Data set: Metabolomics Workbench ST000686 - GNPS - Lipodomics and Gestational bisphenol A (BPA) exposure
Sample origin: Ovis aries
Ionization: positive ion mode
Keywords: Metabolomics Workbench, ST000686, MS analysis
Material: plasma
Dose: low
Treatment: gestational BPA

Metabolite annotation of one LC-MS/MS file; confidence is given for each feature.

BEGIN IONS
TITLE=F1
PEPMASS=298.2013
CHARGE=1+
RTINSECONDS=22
76.0405 77 C2H6NO2+
95.0862 69 C7H11+
121.1014 86 C9H13+
131.0854 67 C10H11+
145.1010 83 C11H13+
147.1167 136 C11H15+
177.1632 61 C13H21+
187.1480 237 C14H19+
205.1582 184 C14H21O+ loss of C2H7NO3
223.1691 327 C14H23O2+ loss of C2H5NO2
240.1591 89 C13H22NO3+ loss of C3H6O
252.1958 84 C15H26NO2+ loss of CH2O2
280.1908 221 C16H26NO3+ loss of H2O
298.2018 999 C16H28NO4+ (precursor)
END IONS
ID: The ion is C16H28NO4+. (p = 0.99)

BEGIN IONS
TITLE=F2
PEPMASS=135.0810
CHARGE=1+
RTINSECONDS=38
51.0260 24
65.0407 305
67.0550 17
77.0399 63
79.0545 106 C6H7+ loss of C3H4O
91.0545 999 C7H7+ loss of C2H4O
92.0599 46
105.0700 272 C8H9+ loss of CH2O
107.0850 502 C8H11+ loss of CO
109.0628 51
119.0850 27
135.0806 423 C9H11O+ (precursor)
END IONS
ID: Ion C9H11O+, likely [M+H]+ of C9H10O; structure open. Likely class: Benzene and substituted derivatives. (p = 0.97).
Structure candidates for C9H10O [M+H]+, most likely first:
- 10% 3,4-Dimethylbenzaldehyde, Cc1ccc(C=O)cc1C
- 10% 2,4-Dimethylbenzaldehyde, Cc1ccc(C=O)c(C)c1
- 80% none of these

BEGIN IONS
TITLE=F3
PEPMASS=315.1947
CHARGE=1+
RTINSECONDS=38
105.0329 98 C7H5O+
131.0844 25
145.0629 34
147.0801 42 C10H11O+
149.0592 999 C9H9O2+
157.0639 32
171.0798 75 C12H11O+
187.1107 611 C13H15O+
199.1111 86 C14H15O+
209.1322 30
213.1262 84 C15H17O+
227.1427 54 C16H19O+ loss of C4H8O2
269.1888 56 C19H25O+ loss of CH2O2
315.1954 700 C20H27O3+ (precursor)
END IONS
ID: The ion is C20H27O3+. Likely class: Prenol lipids. (p = 1.00)

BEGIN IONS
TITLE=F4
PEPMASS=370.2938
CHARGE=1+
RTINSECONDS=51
83.0493 34 C5H7O+
84.0529 15
85.0287 133 C4H5O2+
144.1007 10
175.0125 15
191.1785 11
209.1907 15 C14H25O+
257.0579 17
258.0603 18
311.2202 55 C18H31O4+ loss of C3H9N
313.1194 87
314.1225 296
315.1299 14
370.2946 999 C21H40NO4+ (precursor)
END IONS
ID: [M+H]+ of CAR 14:1, C21H39NO4 (rule-based lipid annotation).

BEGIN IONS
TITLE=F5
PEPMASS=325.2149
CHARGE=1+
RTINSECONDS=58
117.0687 79 C9H9+
129.0688 101 C10H9+
145.1084 59
169.1001 48 C13H13+
171.1153 62 C13H15+
195.1047 60
211.1460 84
233.0587 61
237.1484 47
265.1945 85 C20H25+ loss of C2H4O2
284.1749 46
289.1962 100 C22H25+ loss of 2 H2O
307.2032 177 C22H27O+ loss of H2O
325.2175 999 C22H29O2+ (precursor)
END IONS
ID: Tentative composition C22H29O2+. (p = 0.88)

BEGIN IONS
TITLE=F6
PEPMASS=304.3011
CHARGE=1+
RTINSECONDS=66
58.0669 36
91.0540 110 C7H7+
212.2366 179 C14H30N+ loss of C7H8
269.2525 6
286.2250 8
304.3000 999 C21H38N+ (precursor)
END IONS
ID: The ion is C21H38N+. Likely class: Benzene and substituted derivatives. (p = 1.00)

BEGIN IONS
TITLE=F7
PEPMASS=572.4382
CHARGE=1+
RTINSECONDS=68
89.0583 17 C4H9O2+
133.0844 30
177.1109 93 C8H17O4+
185.1884 43 C12H25O+
229.2214 31
265.1648 24 C12H25O6+
309.1923 24 C14H29O7+
327.1993 31 C14H31O8+
371.2300 29 C16H35O9+
415.2534 110 C18H39O10+
512.1467 15
537.4169 32
555.4056 147 C28H59O10+ loss of NH3
572.4365 999 C28H62NO10+ (precursor)
END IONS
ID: Ion C28H62NO10+, likely [M+NH4]+ of C28H58O10; structure open. Likely class: Organooxygen compounds. (p = 0.94).
Structure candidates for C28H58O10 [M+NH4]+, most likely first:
- 52% CCCCCCCCCCOCCOCCOCCOCCOCCOCCOCCOCCOCCO
- 6% CC(C)CCCCCCCOCCOCCOCCOCCOCCOCCOCCOCCOCCO
- 42% none of these

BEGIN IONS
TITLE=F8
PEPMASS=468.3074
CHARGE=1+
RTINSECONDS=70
88.1128 20 C5H14N+
100.1130 75 C6H14N+
104.1057 45 C5H14NO+
124.9991 11 C2H6O4P+
184.0731 207 C5H15NO4P+
283.1783 12
395.1028 15
427.1390 43
450.2985 107 C22H45NO6P+ loss of H2O
451.1670 34
451.2558 31
451.3615 10
466.7881 16
468.3070 999 C22H47NO7P+ (precursor)
END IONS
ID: Fragments are those of a lysophosphatidylcholine. Mass fits LPC 14:0, C22H46NO7P, as [M+H]+.

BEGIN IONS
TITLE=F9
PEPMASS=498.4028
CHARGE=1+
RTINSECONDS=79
89.0604 56 C4H9O2+
133.0854 95 C6H13O3+
177.1123 76 C8H17O4+
184.0735 21
239.1509 18
283.1778 17
299.1621 18
327.2028 439 C14H31O8+
372.9749 27
399.2500 41
438.2299 22
457.1327 100
481.3759 229 C25H53O8+ loss of NH3
498.4010 999 C25H56NO8+ (precursor)
END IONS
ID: Ion C25H56NO8+, likely [M+NH4]+ of C25H52O8; structure open. Likely class: Organooxygen compounds. (p = 0.95).
Structure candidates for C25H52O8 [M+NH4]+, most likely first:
- 30% CCCCCCCCCCCOCCOCCOCCOCCOCCOCCOCCO
- 6% CCCCCCCCCC(C)OCCOCCOCCOCCOCCOCCOCCO (in silico)
- 64% none of these

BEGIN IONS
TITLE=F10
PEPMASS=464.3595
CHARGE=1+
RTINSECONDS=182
71.0870 56
74.0956 119
81.0317 30
81.0730 15
88.1121 16
97.0266 16
97.1010 33
109.0326 70
123.1207 56
127.0366 94
171.1350 226
267.2595 55
411.3080 530 C24H43O5+ loss of 2 H2O + NH3
429.3217 999 C24H45O6+ loss of H2O + NH3
END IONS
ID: Ion C24H50NO7+, likely [M+NH4]+ of C24H46O7; structure open. (p = 0.95).
Structure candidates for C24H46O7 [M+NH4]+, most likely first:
- 21% CCCCCCCCCCCCCCCCCC(=O)OCC1OC(O)C(O)C(O)C1O
- 5% CCCCCCCCCCCCCCCCCC(=O)OC1C(O)OC(CO)C(O)C1O
- 4% CCCCCCCCCCCCCCCCCC(=O)OC1C(O)C(O)OC(CO)C1O
- 4% CCCCCCCCCCCCCCCCCC(=O)OC1C(O)C(O)C(O)C(O)C1O
- 3% CCCCCCCCCCCCCCCCCC(=O)OCC(O)C(O)C(O)C(O)C=O
- 63% none of these

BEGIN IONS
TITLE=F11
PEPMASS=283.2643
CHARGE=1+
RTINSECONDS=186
69.0708 221 C5H9+
71.0855 252 C5H11+
81.0709 284 C6H9+
97.1026 254
102.9687 163
114.9611 333
121.1046 206
135.1154 320 C10H15+
149.1315 229 C11H17+
153.1279 211 C10H17O+
163.1480 209
247.2398 589 C18H31+ loss of 2 H2O
265.2531 999 C18H33O+ loss of H2O
283.2626 821 C18H35O2+ (precursor)
END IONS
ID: The ion is C18H35O2+. (p = 1.00)

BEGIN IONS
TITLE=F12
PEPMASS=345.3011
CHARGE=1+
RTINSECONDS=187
57.0716 35
71.0872 31
81.0703 22
83.0845 25
95.0859 42 C7H11+
109.1010 27
235.2414 28
253.2504 301 C17H33O+ loss of C3H8O3
271.2632 78 C17H35O2+ loss of C3H6O2
285.1637 31
327.2882 999 C20H39O3+ loss of H2O
328.0818 64
328.2853 25
345.2974 226 C20H41O4+ (precursor)
END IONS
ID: The ion is C20H41O4+. Likely class: Glycerolipids. (p = 1.00)
